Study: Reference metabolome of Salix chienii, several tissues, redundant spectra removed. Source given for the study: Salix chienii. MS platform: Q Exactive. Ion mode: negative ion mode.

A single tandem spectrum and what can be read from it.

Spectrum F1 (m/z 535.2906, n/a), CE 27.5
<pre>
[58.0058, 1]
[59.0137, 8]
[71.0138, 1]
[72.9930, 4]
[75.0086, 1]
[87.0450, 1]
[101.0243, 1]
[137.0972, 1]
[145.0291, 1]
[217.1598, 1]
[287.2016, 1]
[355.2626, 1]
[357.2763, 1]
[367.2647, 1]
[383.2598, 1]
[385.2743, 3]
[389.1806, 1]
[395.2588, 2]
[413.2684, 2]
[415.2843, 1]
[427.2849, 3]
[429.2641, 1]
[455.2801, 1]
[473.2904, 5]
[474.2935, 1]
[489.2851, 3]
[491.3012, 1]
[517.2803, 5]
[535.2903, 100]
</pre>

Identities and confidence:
F1 (535.2906): Ion formula C29H43O9-; adduct and structure open. Confidence 0.97.
Fragment ions: 59.0137: C2H3O2-; 71.0138: C3H3O2-; 72.9930: C2HO3-; 75.0086: C2H3O3-; 87.0450: C4H7O2-; 101.0243: C4H5O3-; 137.0972: C9H13O-; 145.0291: C9H5O2-; 217.1598: C15H21O-; 287.2016: C19H27O2-; 367.2647: C25H35O2-; 383.2598: C25H35O3-; 385.2743: C25H37O3-; 395.2588: C26H35O3-; 415.2843: C26H39O4-; 427.2849: C27H39O4-; 429.2641: C26H37O5-; 455.2801: C28H39O5- (loss of CH4O4); 473.2904: C28H41O6- (loss of CH2O3); 489.2851: C28H41O7- (loss of CH2O2); 491.3012: C28H43O7- (loss of CO2); 517.2803: C29H41O8- (loss of H2O); 535.2903: precursor
